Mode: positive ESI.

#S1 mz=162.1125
1) 162.112 : 1000 <C7H16NO3+ precursor>
2) 146.035 : 9
3) 103.039 : 287 <C4H7O3+>
4) 102.970 : 7
5) 102.091 : 85 <C5H12NO+>
6) 89.953 : 7
7) 85.029 : 69 <C4H5O2+>
8) 84.960 : 31
9) 84.044 : 13 <C4H6NO+>
10) 60.081 : 199 <C3H10N+>
Assignment: Ion formula C7H16NO3+; adduct and structure open. Eluted at 27 s.

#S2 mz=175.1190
1) 175.119 : 820 <C6H15N4O2+ precursor>
2) 158.092 : 216 <C6H12N3O2+>
3) 158.081 : 41
4) 157.109 : 29 <C6H13N4O+>
5) 157.060 : 33
6) 151.938 : 91
7) 130.097 : 243 <C5H12N3O+>
8) 129.066 : 26
9) 116.071 : 648 <C5H10NO2+ from *CCCC(N)C(=O)O>
10) 112.087 : 108 <C5H10N3+>
11) 98.060 : 23
12) 92.900 : 30
13) 87.044 : 31
14) 84.081 : 42
15) 72.081 : 98 <C4H10N+>
16) 70.065 : 1000 <C4H8N+>
17) 60.056 : 722
18) 56.965 : 26
Assignment: [M+H]+ of Arginine (C6H14N4O2); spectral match. N=C(N)NCCCC(N)C(=O)O No standard was run, so an isomer is possible. Eluted at 27 s.

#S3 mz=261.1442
1) 261.144 : 107 <C11H21N2O5+ precursor>
2) 244.118 : 98 <C11H18NO5+>
3) 198.112 : 154 <C10H16NO3+>
4) 168.115 : 28
5) 142.050 : 25 <C6H8NO3+>
6) 132.102 : 595 <C6H14NO2+>
7) 130.050 : 137 <C5H8NO3+>
8) 114.056 : 22
9) 86.096 : 1000 <C5H12N+>
10) 84.044 : 328 <C4H6NO+>
Assignment: [M+H]+, C11H20N2O5, CC(C)CC(N=C(O)CCC(N)C(=O)O)C(=O)O, gamma-Glutamylleucine [level 2] A positional isomer or stereoisomer could give the same spectrum. Eluted at 61 s.

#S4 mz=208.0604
1) 208.060 : 114 <C10H10NO4+ precursor>
2) 163.058 : 31
3) 162.055 : 1000 <C9H8NO2+>
4) 149.060 : 46 <C9H9O2+>
5) 84.960 : 125
Assignment: Likely formula C10H9NO4 ([M+H]+, ion C10H10NO4+). Eluted at 97 s.

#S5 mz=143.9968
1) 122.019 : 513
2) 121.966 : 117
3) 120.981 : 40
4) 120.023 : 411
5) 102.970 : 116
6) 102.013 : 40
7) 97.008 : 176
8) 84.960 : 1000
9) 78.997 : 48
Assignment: Unassigned. Eluted at 115 s.

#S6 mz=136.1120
1) 136.112 : 1000 <C9H14N+ precursor>
2) 121.089 : 33 <C8H11N+•>
3) 119.049 : 30
4) 91.054 : 154 <C7H7+>
5) 63.935 : 19
6) 56.085 : 19
Assignment: Ion formula C9H14N+; adduct and structure open. Eluted at 180 s.

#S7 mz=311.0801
1) 311.080 : 1000 <C12H15N4O4S+ precursor>
2) 263.806 : 35
3) 245.103 : 158 <C12H13N4O2+>
4) 218.023 : 131 <C6H8N3O4S+ from *S(=O)(=O)Nc1cc(OC)nc(OC)n1>
5) 156.077 : 812 <C6H10N3O2+ from *Nc1cc(OC)nc(OC)n1>
6) 156.011 : 625 <C6H6NO2S+ from *S(=O)(=O)c1ccc(N)cc1>
7) 155.071 : 36
8) 140.993 : 31
9) 108.044 : 281 <C6H6NO+>
10) 68.050 : 34
11) 54.989 : 25
12) 52.000 : 23
Assignment: [M+H]+, C12H14N4O4S, COc1cc(NS(=O)(=O)c2ccc(N)cc2)nc(OC)n1, Sulfadimethoxine [level 2]. Eluted at 227 s.

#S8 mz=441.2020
1) 265.154 : 230 <C14H21N2O3+ from *NCCCCNC(=O)C=Cc1ccc(O)c(OC)c1>
2) 248.128 : 35 <C14H18NO3+ from *CCCCNC(=O)C=Cc1ccc(O)c(OC)c1>
3) 178.058 : 55
4) 177.054 : 1000 <C10H9O3+ feruloyl acylium>
5) 145.028 : 222 <C9H5O2+>
Assignment: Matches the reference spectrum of Diferuloyl putrescine. Formula C24H28N2O6, ion [M+H]+, structure COc1cc(C=CC(=O)NCCCCNC(=O)C=Cc2ccc(O)c(OC)c2)ccc1O. Stereochemistry is not determined. Eluted at 230 s.

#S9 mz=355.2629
1) 355.264 : 1000 <C24H35O2+ precursor>
2) 338.166 : 64
3) 248.075 : 56
4) 232.059 : 66
5) 230.773 : 61
6) 213.165 : 95
7) 161.132 : 88 <C12H17+>
8) 159.117 : 225 <C12H15+>
9) 147.117 : 63 <C11H15+>
10) 145.101 : 75 <C11H13+>
11) 135.117 : 71 <C10H15+>
12) 133.101 : 111 <C10H13+>
13) 107.086 : 101 <C8H11+>
14) 93.070 : 104 <C7H9+>
15) 81.070 : 102 <C6H9+>
16) 69.932 : 48
17) 56.076 : 48
18) 54.975 : 44
Assignment: Ion formula C24H35O2+; adduct and structure open. Eluted at 247 s.

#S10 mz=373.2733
1) 373.275 : 402 <C24H37O3+ precursor>
2) 355.263 : 1000 <C24H35O2+>
3) 186.028 : 191
4) 173.793 : 176
5) 81.070 : 245 <C6H9+>
Assignment: Ion formula C24H37O3+; adduct and structure open. Eluted at 247 s.

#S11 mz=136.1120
1) 136.112 : 1000 <C9H14N+ precursor>
2) 133.944 : 19
3) 121.088 : 42 <C8H11N+•>
4) 91.054 : 97 <C7H7+>
5) 72.991 : 16
6) 67.054 : 17 <C5H7+>
Assignment: Ion formula C9H14N+; adduct and structure open. Eluted at 251 s.

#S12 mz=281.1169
1) 281.116 : 213 <C18H17O3+ precursor>
2) 263.106 : 184 <C18H15O2+>
3) 245.096 : 55 <C18H13O+>
4) 149.059 : 81 <C9H9O2+>
5) 134.068 : 42
6) 133.065 : 1000 <C9H9O+>
7) 107.049 : 67 <C7H7O+>
8) 105.070 : 42 <C8H9+>
Assignment: Ion formula C18H17O3+; adduct and structure open. Class: Furanoid lignans. Eluted at 254 s.

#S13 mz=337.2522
1) 337.252 : 1000 <C24H33O+ precursor>
2) 319.241 : 302 <C24H31+>
3) 159.117 : 105 <C12H15+>
4) 104.909 : 54
5) 95.086 : 98 <C7H11+>
6) 90.947 : 64
Assignment: Ion formula C24H33O+; adduct and structure open. Eluted at 285 s.
Possible structures for C24H32O [M+H]+ (probability): C=CC1CC2=CC(=O)CCC2C2CCC3(C)C(C=CC)C(=C)CC3C12 (0.33) | C=CC=C(C)C=CC=C(C)C=CC1=C(C)CCC(=CC(C)=O)C1(C)C (0.15) | C=C1CC2C(CCC3(C)CC=CCCC4CC4C23)C2CCC(=O)C=C12 (0.08) | 1-[1-(3-benzyl-2-tert-butylphenyl)ethyl]cyclopentan-1-ol, CC(c1cccc(Cc2ccccc2)c1C(C)(C)C)C1(O)CCCC1 (0.05) | other (0.39)

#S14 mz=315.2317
1) 315.232 : 1000 <C21H31O2+ precursor>
2) 297.220 : 365 <C21H29O+>
3) 279.210 : 78 <C21H27+>
4) 273.221 : 189 <C19H29O+>
5) 255.210 : 283 <C19H27+>
6) 173.132 : 75 <C13H17+>
7) 161.133 : 100 <C12H17+>
8) 159.117 : 109 <C12H15+>
9) 147.117 : 116 <C11H15+>
10) 145.101 : 99 <C11H13+>
11) 135.117 : 71 <C10H15+>
12) 133.101 : 101 <C10H13+>
13) 123.081 : 103 <C8H11O+>
14) 121.101 : 120 <C9H13+>
15) 119.086 : 93 <C9H11+>
16) 109.101 : 116 <C8H13+>
17) 107.086 : 116 <C8H11+>
18) 95.085 : 185 <C7H11+>
Assignment: Ion formula C21H31O2+; adduct and structure open. Eluted at 286 s.
Possible structures (probability): 5beta-pregn-11-ene-3,20-dione, CC(=O)C1CCC2C3CCC4CC(=O)CCC4(C)C3C=CC12C as [M+H]+ (0.37) | 5beta-dihydrodeoxycorticosterone, CC12CCC(=O)CC1CCC1C2CCC2(C)C(C(=O)CO)CCC12 as [M+H-H2O]+ (0.04) | other (0.59)

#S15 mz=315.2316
1) 315.232 : 1000 <C21H31O2+ precursor>
2) 297.220 : 234 <C21H29O+>
3) 273.219 : 90
4) 255.211 : 250 <C19H27+>
5) 187.148 : 99 <C14H19+>
6) 175.148 : 123 <C13H19+>
7) 173.132 : 135 <C13H17+>
8) 161.132 : 135 <C12H17+>
9) 159.117 : 140 <C12H15+>
10) 147.117 : 194 <C11H15+>
11) 145.101 : 114 <C11H13+>
12) 133.101 : 104 <C10H13+>
13) 121.101 : 96 <C9H13+>
14) 119.086 : 146 <C9H11+>
15) 109.101 : 147 <C8H13+>
16) 107.085 : 154 <C8H11+>
17) 95.085 : 197 <C7H11+>
18) 85.065 : 167 <C5H9O+>
Assignment: Ion formula C21H31O2+; adduct and structure open. Eluted at 302 s.

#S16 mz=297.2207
1) 297.221 : 1000 <C21H29O+ precursor>
2) 279.210 : 133 <C21H27+>
3) 253.195 : 159 <C19H25+>
4) 241.159 : 194 <C17H21O+>
5) 239.179 : 78 <C18H23+>
6) 232.928 : 78
7) 227.143 : 78 <C16H19O+>
8) 223.148 : 192 <C17H19+>
9) 209.132 : 81 <C16H17+>
10) 197.132 : 137 <C15H17+>
11) 189.127 : 85 <C13H17O+>
12) 183.117 : 135 <C14H15+>
13) 171.117 : 108 <C13H15+>
14) 159.117 : 91 <C12H15+>
15) 157.101 : 68 <C12H13+>
16) 131.085 : 75 <C10H11+>
17) 95.085 : 161 <C7H11+>
18) 85.065 : 715 <C5H9O+>
Assignment: Ion formula C21H29O+; adduct and structure open. Eluted at 302 s.

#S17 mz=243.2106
1) 243.211 : 1000 <C18H27+ precursor>
2) 237.080 : 62
3) 225.164 : 66
4) 187.148 : 255 <C14H19+>
5) 161.132 : 68 <C12H17+>
6) 149.132 : 69 <C11H17+>
7) 147.117 : 291 <C11H15+>
8) 135.116 : 119 <C10H15+>
9) 133.102 : 117 <C10H13+>
10) 119.085 : 77 <C9H11+>
11) 107.085 : 111 <C8H11+>
12) 95.086 : 250 <C7H11+>
13) 94.003 : 48
14) 81.070 : 108 <C6H9+>
Assignment: Ion formula C18H27+; adduct and structure open. Eluted at 321 s.

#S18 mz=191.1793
1) 191.179 : 1000 <C14H23+ precursor>
2) 175.820 : 57
3) 146.061 : 97
4) 136.121 : 61
5) 135.117 : 455 <C10H15+>
6) 121.101 : 641 <C9H13+>
7) 109.101 : 257 <C8H13+>
8) 107.086 : 291 <C8H11+>
9) 95.085 : 504 <C7H11+>
10) 93.070 : 91 <C7H9+>
11) 81.070 : 52 <C6H9+>
12) 69.070 : 210 <C5H9+>
13) 68.971 : 58
Assignment: Ion formula C14H23+; adduct and structure open. Eluted at 337 s.

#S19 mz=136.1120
1) 136.112 : 1000 <C9H14N+ precursor>
2) 111.969 : 80
3) 109.076 : 163
4) 107.086 : 328 <C8H11+>
5) 95.060 : 118
6) 93.070 : 304 <C7H9+>
7) 91.054 : 82 <C7H7+>
8) 81.070 : 142 <C6H9+>
9) 79.054 : 94 <C6H7+>
10) 70.942 : 101
Assignment: Ion formula C9H14N+; adduct and structure open. Eluted at 342 s.

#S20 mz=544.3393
1) 526.329 : 34
2) 391.395 : 24
3) 199.142 : 20
4) 184.073 : 1000 <C5H15NO4P+>
5) 125.000 : 131 <C2H6O4P+>
6) 105.110 : 26
7) 104.107 : 920 <C5H14NO+>
8) 86.097 : 232 <C5H12N+>
9) 60.081 : 85 <C3H10N+>
Assignment: LPC 20:4, C28H50NO7P, [M+H]+; lysophosphatidylcholine by its class-specific fragments. Eluted at 366 s.

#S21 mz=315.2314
1) 315.231 : 1000 <C21H31O2+ precursor>
2) 297.221 : 127 <C21H29O+>
3) 279.210 : 128 <C21H27+>
4) 185.132 : 72 <C14H17+>
5) 173.132 : 75 <C13H17+>
6) 161.132 : 132 <C12H17+>
7) 149.132 : 133 <C11H17+>
8) 147.117 : 182 <C11H15+>
9) 145.101 : 128 <C11H13+>
10) 119.085 : 68 <C9H11+>
11) 109.101 : 134 <C8H13+>
12) 107.085 : 291 <C8H11+>
13) 105.070 : 168 <C8H9+>
14) 95.086 : 149 <C7H11+>
15) 93.070 : 274 <C7H9+>
16) 81.070 : 506 <C6H9+>
17) 79.054 : 78 <C6H7+>
18) 67.055 : 77 <C5H7+>
Assignment: Ion formula C21H31O2+; adduct and structure open. Eluted at 388 s.

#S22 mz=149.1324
1) 149.132 : 1000 <C11H17+ precursor>
2) 126.914 : 39
3) 121.101 : 172 <C9H13+>
4) 121.028 : 204
5) 110.084 : 41
6) 107.086 : 467 <C8H11+>
7) 105.033 : 41
8) 93.070 : 593 <C7H9+>
9) 91.937 : 35
10) 91.054 : 77 <C7H7+>
11) 81.070 : 380 <C6H9+>
12) 79.054 : 158 <C6H7+>
13) 71.077 : 34
14) 69.070 : 60 <C5H9+>
15) 67.055 : 67 <C5H7+>
16) 65.039 : 34 <C5H5+>
17) 54.018 : 33
Assignment: Ion formula C11H17+; adduct and structure open. Eluted at 394 s.

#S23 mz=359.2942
1) 359.294 : 1000 <C24H39O2+ precursor>
2) 195.138 : 256 <C12H19O2+>
3) 189.164 : 177 <C14H21+>
4) 177.163 : 183 <C13H21+>
5) 177.127 : 196 <C12H17O+>
6) 163.148 : 395 <C12H19+>
7) 149.132 : 694 <C11H17+>
8) 147.117 : 169 <C11H15+>
9) 135.117 : 906 <C10H15+>
10) 133.101 : 193 <C10H13+>
11) 123.117 : 191 <C9H15+>
12) 121.101 : 570 <C9H13+>
13) 109.101 : 438 <C8H13+>
14) 107.085 : 451 <C8H11+>
15) 95.085 : 784 <C7H11+>
16) 93.070 : 301 <C7H9+>
17) 81.070 : 619 <C6H9+>
18) 67.054 : 206 <C5H7+>
Assignment: Lithocholic acid, C24H40O3, [M+H-H2O]+, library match (level 2). SMILES CC(CCC(=O)O)C1CCC2C3CCC4CC(O)CCC4(C)C3CCC12C A positional isomer or stereoisomer could give the same spectrum. Eluted at 395 s.

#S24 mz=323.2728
1) 323.273 : 1000 <C24H35+ precursor>
2) 241.195 : 41 <C18H25+>
3) 227.179 : 109 <C17H23+>
4) 215.179 : 44 <C16H23+>
5) 213.164 : 136 <C16H21+>
6) 199.148 : 37 <C15H19+>
7) 185.132 : 35 <C14H17+>
8) 161.132 : 78 <C12H17+>
9) 159.117 : 49 <C12H15+>
10) 147.117 : 35 <C11H15+>
11) 145.101 : 47 <C11H13+>
12) 135.116 : 71 <C10H15+>
13) 133.101 : 38 <C10H13+>
14) 121.101 : 40 <C9H13+>
15) 109.101 : 47 <C8H13+>
16) 107.085 : 96 <C8H11+>
17) 95.085 : 54 <C7H11+>
18) 81.070 : 95 <C6H9+>
Assignment: Ion formula C24H35+; adduct and structure open. Eluted at 395 s.

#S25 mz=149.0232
1) 149.023 : 1000 <C8H5O3+ precursor>
2) 144.973 : 43
3) 121.028 : 250 <C7H5O2+>
4) 110.084 : 46
5) 107.085 : 45
6) 89.056 : 34
7) 65.039 : 44 <C5H5+>
8) 58.980 : 29
Assignment: Ion formula C8H5O3+; adduct and structure open. Eluted at 413 s.

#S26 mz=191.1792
1) 191.179 : 1000 <C14H23+ precursor>
2) 189.034 : 64
3) 143.090 : 68
4) 135.117 : 375 <C10H15+>
5) 133.066 : 71
6) 121.101 : 427 <C9H13+>
7) 109.101 : 281 <C8H13+>
8) 107.086 : 277 <C8H11+>
9) 95.085 : 487 <C7H11+>
10) 93.070 : 240 <C7H9+>
11) 83.086 : 94 <C6H11+>
12) 81.070 : 96 <C6H9+>
13) 69.070 : 123 <C5H9+>
14) 55.055 : 63 <C4H7+>
Assignment: Ion formula C14H23+; adduct and structure open. Eluted at 458 s.

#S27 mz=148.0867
1) 148.087 : 1000 <C8H10N3+ precursor>
2) 128.075 : 28
3) 123.964 : 30
4) 121.076 : 26 <C7H9N2+>
5) 121.029 : 43
6) 108.056 : 21 <C5H6N3+>
7) 107.060 : 91 <C6H7N2+>
Assignment: Ion formula C8H10N3+; adduct and structure open. Eluted at 480 s.

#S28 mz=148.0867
1) 148.087 : 1000 <C8H10N3+ precursor>
2) 124.076 : 12
3) 123.964 : 29
4) 121.076 : 33 <C7H9N2+>
5) 121.028 : 31
6) 110.022 : 16
7) 108.055 : 17 <C5H6N3+>
8) 107.060 : 83 <C6H7N2+>
9) 93.070 : 24 <C7H9+>
10) 80.948 : 17
11) 80.050 : 15 <C5H6N+>
12) 67.030 : 19 <C3H3N2+>
Assignment: Ion formula C8H10N3+; adduct and structure open. Eluted at 519 s.

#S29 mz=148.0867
1) 148.087 : 1000 <C8H10N3+ precursor>
2) 143.827 : 14
3) 124.968 : 27
4) 123.964 : 18
5) 121.076 : 25 <C7H9N2+>
6) 108.055 : 29 <C5H6N3+>
7) 107.060 : 25 <C6H7N2+>
8) 87.924 : 13
9) 80.049 : 13 <C5H6N+>
10) 67.029 : 13 <C3H3N2+>
11) 66.034 : 13 <C4H4N+>
Assignment: Ion formula C8H10N3+; adduct and structure open. Eluted at 550 s.

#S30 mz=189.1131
1) 189.114 : 1000 <C10H13N4+ precursor>
2) 174.115 : 41
3) 172.087 : 97 <C10H10N3+>
4) 149.023 : 167
5) 148.087 : 215 <C8H10N3+>
6) 127.025 : 38
7) 107.060 : 167 <C6H7N2+>
Assignment: Ion formula C10H13N4+; adduct and structure open. Eluted at 554 s.

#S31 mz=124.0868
1) 124.087 : 1000 <C6H10N3+ precursor>
2) 107.060 : 30 <C6H7N2+>
3) 84.055 : 16 <C3H6N3+>
4) 84.044 : 36
5) 83.060 : 60 <C4H7N2+>
6) 82.065 : 5 <C5H8N+>
Assignment: Ion formula C6H10N3+; adduct and structure open. Eluted at 562 s.

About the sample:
Sample origin: Rattus
Acquired on: Q Exactive
Preparation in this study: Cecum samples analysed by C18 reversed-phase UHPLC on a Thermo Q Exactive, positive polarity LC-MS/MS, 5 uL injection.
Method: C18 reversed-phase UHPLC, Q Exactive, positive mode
Material: cecum
Dataset: SEED - Rat Cecum
Tags: SEED, CMI, rat, cecum
